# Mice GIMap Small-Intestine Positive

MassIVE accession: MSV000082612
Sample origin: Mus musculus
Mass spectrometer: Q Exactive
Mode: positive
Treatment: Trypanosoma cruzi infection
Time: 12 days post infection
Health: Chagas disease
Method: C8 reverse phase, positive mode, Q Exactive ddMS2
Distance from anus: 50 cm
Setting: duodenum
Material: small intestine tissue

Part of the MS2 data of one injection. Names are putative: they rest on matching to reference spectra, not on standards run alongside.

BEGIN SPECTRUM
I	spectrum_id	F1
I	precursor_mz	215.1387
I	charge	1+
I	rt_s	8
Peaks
55.054/189 C4H7+
58.065/244 C3H8N+
67.054/190 C5H7+
69.070/195 C5H9+
70.065/842 C4H8N+
72.081/461 C4H10N+
81.070/166 C6H9+
84.044/272 C4H6NO+
84.081/438 C5H10N+
86.060/223 C4H8NO+
86.096/488 C5H12N+
95.085/269 C7H11+
98.060/195 C5H8NO+
98.096/215 C6H12N+
100.076/171 C5H10NO+
127.086/222 C6H11N2O+
141.102/211 C7H13N2O+
169.096/225 C8H13N2O2+
169.133/334 C9H17N2O+
197.092/246
197.129/231 C10H17N2O2+
215.139/1000 C10H19N2O3+ precursor
END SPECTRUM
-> Likely formula C10H18N2O3 ([M+H]+, ion C10H19N2O3+). Likely class: Carboxylic acids and derivatives. Confidence 0.85.

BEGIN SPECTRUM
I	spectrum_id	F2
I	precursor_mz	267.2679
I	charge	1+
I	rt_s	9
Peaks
55.054/355 C4H7+
57.070/1000 C4H9+
67.054/643 C5H7+
69.070/350 C5H9+
70.065/116
71.085/562 C5H11+
79.054/143 C6H7+
81.070/799 C6H9+
83.085/334 C6H11+
85.101/328 C6H13+
91.054/152
93.070/201 C7H9+
95.085/938 C7H11+
97.065/84 C6H9O+
97.101/241 C7H13+
105.070/136
109.101/415 C8H13+
111.116/108 C8H15+
119.085/92
121.101/78 C9H13+
123.117/163 C9H15+
249.185/135
END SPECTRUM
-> Formula only (level 4): ion C18H35O+; adduct uncertain.

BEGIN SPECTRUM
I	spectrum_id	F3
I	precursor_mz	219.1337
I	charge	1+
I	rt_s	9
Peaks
55.055/140 C4H7+
60.045/214 C2H6NO+
67.054/185 C5H7+
72.081/1000 C4H10N+
74.060/228 C3H8NO+
79.054/151 C6H7+
81.070/199 C6H9+
84.044/129 C4H6NO+
86.096/435 C5H12N+
91.054/165 C7H7+
93.070/210 C7H9+
95.085/133 C7H11+
105.070/191 C8H9+
107.085/188 C8H11+
113.060/266 C6H9O2+
120.081/877 C8H10N+
121.101/182
132.102/126 C6H14NO2+
135.117/131
146.060/175
201.125/117
219.134/227 C9H19N2O4+ precursor
END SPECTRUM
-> Likely formula C9H18N2O4 ([M+H]+, ion C9H19N2O4+). Likely class: Carboxylic acids and derivatives. Confidence 0.93.

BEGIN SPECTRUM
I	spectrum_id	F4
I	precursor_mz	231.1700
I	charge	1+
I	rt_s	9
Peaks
55.055/166 C4H7+
56.050/87 C3H6N+
58.065/77 C3H8N+
60.045/74 C2H6NO+
69.070/137 C5H9+
70.065/86 C4H8N+
72.081/1000 C4H10N+
74.060/94 C3H8NO+
81.070/92 C6H9+
84.044/207 C4H6NO+
84.081/120 C5H10N+
86.096/694 C5H12N+
91.054/172 C7H7+
95.085/74 C7H11+
98.096/74 C6H12N+
100.075/69 C5H10NO+
112.075/73 C6H10NO+
117.959/118
120.081/178 C8H10N+
183.113/70 C9H15N2O2+
213.124/81
231.171/317 C11H23N2O3+ precursor
END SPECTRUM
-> Likely formula C11H22N2O3 ([M+H]+, ion C11H23N2O3+). Likely class: Carboxylic acids and derivatives. Confidence 0.97.
Chance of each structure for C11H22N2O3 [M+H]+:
- Valylleucine, CC(C)CC(NC(=O)C(N)C(C)C)C(=O)O: 6%
- ValylIsoleucine, CCC(C)C(NC(=O)C(N)C(C)C)C(=O)O: 5%
- Leucylvaline, CC(C)CC(N)C(=O)NC(C(=O)O)C(C)C: 4%
- none of these: 85%

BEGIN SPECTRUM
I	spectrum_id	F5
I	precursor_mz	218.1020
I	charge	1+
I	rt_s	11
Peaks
56.050/248 C3H6N+
60.045/248 C2H6NO+
61.011/596
70.065/315 C4H8N+
72.044/248 C3H6NO+
72.081/1000 C4H10N+
74.060/158 C3H8NO+
84.044/720 C4H6NO+
84.081/459 C5H10N+
86.096/577 C5H12N+
91.054/632 C7H7+
96.044/261 C5H6NO+
98.060/262 C5H8NO+
105.033/266 C7H5O+
105.070/296 C8H9+
107.049/250 C7H7O+
120.081/262 C8H10N+
121.065/161 C8H9O+
124.112/159
130.050/319 C5H8NO3+
158.044/299 C6H8NO4+
172.113/277
END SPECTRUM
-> Ion formula C9H16NO5+; adduct and structure open. Confidence 0.90.

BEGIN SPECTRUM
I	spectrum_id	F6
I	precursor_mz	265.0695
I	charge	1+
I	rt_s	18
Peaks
56.050/23
61.011/11
70.065/106 C4H8N+
72.081/21
81.045/118 C4H5N2+
84.081/47 C5H10N+
104.053/28
104.107/177
114.055/13
116.070/39
122.071/1000 C6H8N3+
128.032/33
144.048/260
207.050/24
229.118/14
247.137/11
265.068/22 C9H14KN4O3+ precursor
END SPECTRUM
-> Likely formula C9H14N4O3 ([M+K]+, ion C9H14KN4O3+). Likely class: Carboxylic acids and derivatives. Another ion of the same compound would help confirm this. Confidence 0.91.

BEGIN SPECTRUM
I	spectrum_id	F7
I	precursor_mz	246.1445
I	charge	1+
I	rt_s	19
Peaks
55.054/102 C4H7+
60.056/107
70.065/388 C4H8N+
72.081/1000 C4H10N+
84.044/248 C4H6NO+
84.081/891 C5H10N+
86.096/546 C5H12N+
112.087/59 C5H10N3+
114.066/77 C4H8N3O+
115.086/56 C5H11N2O+
116.070/106 C5H10NO2+
129.102/271 C6H13N2O+
130.050/296 C5H8NO3+
130.086/232 C6H12NO2+
133.061/174 C4H9N2O3+
143.120/73
147.078/378 C8H9N3+•
147.115/258
158.095/90
175.122/171
228.141/62
229.125/58
END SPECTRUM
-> Likely formula C10H19N3O4 ([M+H]+, ion C10H20N3O4+). Likely class: Carboxylic acids and derivatives. Confidence 0.97.

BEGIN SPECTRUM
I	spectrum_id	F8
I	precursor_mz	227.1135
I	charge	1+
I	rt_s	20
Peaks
70.065/47 C4H8N+
83.060/71 C4H7N2+
84.044/15
84.081/30
86.096/10
93.045/48 C5H5N2+
95.060/30
110.071/1000 C5H8N3+
114.066/12
124.087/10
128.032/39
136.087/38
138.066/17
156.077/363 C6H10N3O2+
166.061/20
181.108/46 C8H13N4O+
192.076/25
209.103/125 C9H13N4O2+
227.117/175
END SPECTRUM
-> Likely formula C9H14N4O3 ([M+H]+, ion C9H15N4O3+). Likely class: Carboxylic acids and derivatives. Confidence 1.00.
Chance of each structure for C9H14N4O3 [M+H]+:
- Alanylhistidine, CC(N)C(=O)NC(Cc1cnc[nH]1)C(=O)O: 26%
- CC(NC(=O)C(N)Cc1cnc[nH]1)C(=O)O: 4%
- Carnosine, NCCC(=O)NC(Cc1cnc[nH]1)C(=O)O: 3%
- none of these: 67%

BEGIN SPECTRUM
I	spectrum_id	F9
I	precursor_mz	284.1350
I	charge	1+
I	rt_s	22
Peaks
70.065/461 C4H8N+
83.060/73 C4H7N2+
84.044/42 C4H6NO+
84.081/72 C5H10N+
93.045/56 C5H5N2+
110.071/1000 C5H8N3+
116.070/153 C5H10NO2+
129.102/27
130.050/31
141.102/112 C7H13N2O+
147.076/60 C5H11N2O3+
152.056/195 C5H6N5O+
156.077/129 C6H10N3O2+
165.066/22
169.097/130 C8H13N2O2+
187.108/64 C8H15N2O3+
221.103/22
249.098/62 C11H13N4O3+
266.125/37
266.161/46
267.108/27
284.133/112 C11H18N5O4+ precursor
END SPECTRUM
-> Likely formula C11H17N5O4 ([M+H]+, ion C11H18N5O4+). Likely class: Carboxylic acids and derivatives. Confidence 0.99.
Chance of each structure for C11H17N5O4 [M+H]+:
- Histidylglutamine, NC(=O)CCC(NC(=O)C(N)Cc1c[nH]cn1)C(=O)O: 11%
- glutaminylhistidine, NC(=O)CCC(N)C(=O)NC(Cc1cnc[nH]1)C(=O)O: 5%
- none of these: 84%

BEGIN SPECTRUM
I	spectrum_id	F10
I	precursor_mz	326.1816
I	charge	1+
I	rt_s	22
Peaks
72.081/63 C4H10N+
83.060/49 C4H7N2+
86.096/172 C5H12N+
93.045/39
95.060/59 C5H7N2+
104.107/60 C5H14NO+
110.071/1000 C5H8N3+
122.071/131 C6H8N3+
132.102/34
143.118/51 C7H15N2O+
156.077/389 C6H10N3O2+
166.061/35
167.093/76 C7H11N4O+
178.061/79 C8H8N3O2+
195.088/163 C8H11N4O2+
209.103/47 C9H13N4O2+
213.098/48 C8H13N4O3+
227.114/35
237.134/56 C11H17N4O2+
251.150/49 C12H19N4O2+
291.145/41 C14H19N4O3+
326.182/268 C14H24N5O4+ precursor
END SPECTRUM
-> Likely formula C14H23N5O4 ([M+H]+, ion C14H24N5O4+). Likely class: Polypeptides. Confidence 0.99.

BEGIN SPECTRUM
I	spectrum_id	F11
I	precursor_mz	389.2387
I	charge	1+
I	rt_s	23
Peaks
56.050/43
70.065/178 C4H8N+
72.081/63 C4H10N+
84.044/234 C4H6NO+
84.081/1000 C5H10N+
86.096/708 C5H12N+
102.055/138 C4H8NO2+
104.107/181
116.070/48 C5H10NO2+
129.066/44 C5H9N2O2+
129.102/505 C6H13N2O+
130.086/297 C6H12NO2+
147.076/44 C5H11N2O3+
147.113/303 C6H15N2O2+
175.119/84 C6H15N4O2+
187.144/59 C9H19N2O2+
197.129/54 C10H17N2O2+
215.139/110 C10H19N2O3+
258.110/114
258.145/60 C11H20N3O4+
276.155/47
371.228/167 C17H31N4O5+
END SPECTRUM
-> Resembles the [M+H]+ spectrum of glutaminylleucyllysine (CC(C)CC(NC(=O)C(N)CCC(N)=O)C(=O)NC(CCCCN)C(=O)O, m/z 388.2554); the precursor differs by +O -HN. Formula C17H32N4O6, [M+H]+. Reads as NH replaced by O (such as amide to acid). Treat the relationship as a lead only.

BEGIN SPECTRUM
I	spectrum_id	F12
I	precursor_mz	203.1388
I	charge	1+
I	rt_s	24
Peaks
58.065/101 C3H8N+
69.070/60 C5H9+
70.065/135 C4H8N+
72.081/72 C4H10N+
84.044/11
84.081/291 C5H10N+
86.096/1000 C5H12N+
88.087/17
112.112/915 C7H14N+
116.070/23
129.138/687 C7H17N2+
132.102/63 C6H14NO2+
157.133/21
158.129/11
203.138/21 C9H19N2O3+ precursor
END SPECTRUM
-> Likely formula C9H18N2O3 ([M+H]+, ion C9H19N2O3+). Likely class: Carboxylic acids and derivatives. Confidence 0.97.
Chance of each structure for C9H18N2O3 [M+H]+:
- Ala-Leu, CC(C)CC(NC(=O)C(C)N)C(=O)O: 13%
- Ala-Ile, CCC(C)C(NC(=O)C(C)N)C(=O)O: 13%
- none of these: 74%

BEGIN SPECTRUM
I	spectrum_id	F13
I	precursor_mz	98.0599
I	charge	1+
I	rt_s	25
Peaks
53.002/7
53.039/32 C4H5+
55.018/25 C3H3O+
55.054/173 C4H7+
56.050/82 C3H6N+
56.965/6
57.034/13
68.050/39 C4H6N+
69.033/50 C4H5O+
69.057/39
70.029/60 C3H4NO+
70.065/505 C4H8N+
79.054/6
80.049/49 C5H6N+
81.033/45 C5H5O+
81.045/14
81.070/16
98.060/1000 C5H8NO+ precursor
END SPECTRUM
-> Ion formula C5H8NO+; adduct and structure open. Confidence 1.00.

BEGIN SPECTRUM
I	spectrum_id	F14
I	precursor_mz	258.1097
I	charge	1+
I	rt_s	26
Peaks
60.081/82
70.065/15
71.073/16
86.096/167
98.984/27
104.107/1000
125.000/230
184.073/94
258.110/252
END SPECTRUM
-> No confident match or formula.

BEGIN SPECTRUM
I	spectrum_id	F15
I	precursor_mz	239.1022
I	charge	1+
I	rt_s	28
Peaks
56.050/13
60.045/46
70.065/24
74.060/16
84.044/20
84.081/74
86.096/85
91.054/97 C7H7+ benzyl/tropylium
95.049/23 C6H7O+ (piece *c1ccc(O)cc1)
110.071/33
119.049/168 C8H7O+
123.044/177 C7H7O2+
129.102/30
130.086/19
136.076/1000 C8H10NO+ tyrosine immonium
140.068/13
147.044/82 C9H7O2+
165.054/301 C9H9O3+ (piece *C(Cc1ccc(O)cc1)C(=O)O)
173.128/16
182.081/405 C9H12NO3+ (piece *NC(Cc1ccc(O)cc1)C(=O)O)
193.097/261 C10H13N2O2+
239.102/84 C11H15N2O4+ precursor
END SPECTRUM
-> Gly-Tyr, C11H14N2O4, [M+H]+, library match (level 2). SMILES NCC(=O)NC(Cc1ccc(O)cc1)C(=O)O. Belongs to Organic acids and derivatives / Carboxylic acids and derivatives.

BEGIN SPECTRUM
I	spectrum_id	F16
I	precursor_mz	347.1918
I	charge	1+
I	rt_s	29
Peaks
60.045/116 C2H6NO+
70.065/141 C4H8N+
72.081/1000 C4H10N+
74.060/115 C3H8NO+
83.060/100 C4H7N2+
84.044/347 C4H6NO+
84.081/537 C5H10N+
86.096/546 C5H12N+
101.071/94 C4H9N2O+
102.055/100 C4H8NO2+
117.102/99 C5H13N2O+
129.102/315 C6H13N2O+
130.050/210 C5H8NO3+
130.086/132 C6H12NO2+
136.062/114
137.066/88
147.076/254 C5H11N2O3+
147.113/178 C6H15N2O2+
173.128/161 C8H17N2O2+
228.134/225 C10H18N3O3+
329.181/121 C14H25N4O5+
347.194/157 C14H27N4O6+ precursor
END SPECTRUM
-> Likely formula C14H26N4O6 ([M+H]+, ion C14H27N4O6+). Likely class: Polypeptides. Confidence 0.95.

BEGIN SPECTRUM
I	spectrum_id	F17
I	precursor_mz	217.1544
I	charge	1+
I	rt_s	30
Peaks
55.054/79 C4H7+
56.050/39
60.045/953 C2H6NO+
69.070/35
70.065/27
72.081/850 C4H10N+
74.060/185 C3H8NO+
84.044/68 C4H6NO+
84.081/33
86.096/1000 C5H12N+
87.055/46 C3H7N2O+
102.037/26
102.055/31
118.086/25
120.065/86 C4H10NO3+
120.080/60 C8H10N+
128.107/38
130.050/28
132.102/520 C6H14NO2+
148.060/51
173.128/344 C8H17N2O2+
201.123/82 C9H17N2O3+
END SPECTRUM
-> Likely formula C10H20N2O3 ([M+H]+, ion C10H21N2O3+). Likely class: Carboxylic acids and derivatives. Confidence 0.99.

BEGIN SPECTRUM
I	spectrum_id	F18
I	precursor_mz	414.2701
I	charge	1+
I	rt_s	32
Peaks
70.065/983 C4H8N+
71.068/61
72.081/234 C4H10N+
84.044/26
84.081/861 C5H10N+
86.096/137 C5H12N+
101.107/40
110.071/131 C5H8N3+
116.070/82 C5H10NO2+
127.086/353 C6H11N2O+
129.102/1000 C6H13N2O+
130.086/64 C6H12NO2+
143.118/85 C7H15N2O+
147.113/90 C6H15N2O2+
155.081/183 C7H11N2O2+
173.092/27
183.149/38
187.107/165 C8H15N2O3+
188.111/60
244.165/121 C11H22N3O3+
299.207/52 C14H27N4O3+
414.271/666 C19H36N5O5+ precursor
END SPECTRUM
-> Likely formula C19H35N5O5 ([M+H]+, ion C19H36N5O5+). Likely class: Polypeptides. Confidence 0.98.
Chance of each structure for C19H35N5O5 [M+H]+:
- CC(C)CC(N)C(=O)NCC(=O)N1CCCC1C(=O)NC(CCCCN)C(=O)O (in silico): 13%
- CCC(C)C(N)C(=O)NCC(=O)N1CCCC1C(=O)NC(CCCCN)C(=O)O (in silico): 6%
- none of these: 81%

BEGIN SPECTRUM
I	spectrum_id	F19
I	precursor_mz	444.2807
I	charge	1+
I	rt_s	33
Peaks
56.050/34
70.065/549 C4H8N+
72.081/194 C4H10N+
74.060/53 C3H8NO+
84.044/58 C4H6NO+
84.081/730 C5H10N+
86.096/93 C5H12N+
101.071/50 C4H9N2O+
101.107/37
110.071/35
116.070/68 C5H10NO2+
128.107/50 C7H14NO+
129.102/1000 C6H13N2O+
130.086/57 C6H12NO2+
147.112/62 C6H15N2O2+
173.128/126 C8H17N2O2+
217.118/53 C9H17N2O4+
230.150/27
244.129/39
244.165/189 C11H22N3O3+
329.217/48 C15H29N4O4+
444.283/424 C20H38N5O6+ precursor
END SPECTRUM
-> Likely formula C20H37N5O6 ([M+H]+, ion C20H38N5O6+). Confidence 0.96.

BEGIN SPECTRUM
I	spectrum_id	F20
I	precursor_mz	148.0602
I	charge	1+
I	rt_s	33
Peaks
56.050/47 C3H6N+
58.995/17
74.006/17
84.044/1000 C4H6NO+
84.081/100
85.010/16
85.028/23
85.048/22
85.084/312
88.039/13
102.055/234 C4H8NO2+
103.054/14
120.081/12
130.050/155 C5H8NO3+
131.053/12
131.090/78
148.060/38 C5H10NO4+ precursor
END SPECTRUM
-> Ion formula C5H10NO4+; adduct and structure open. Likely class: Carboxylic acids and derivatives. May be an in-source fragment. Confidence 1.00.
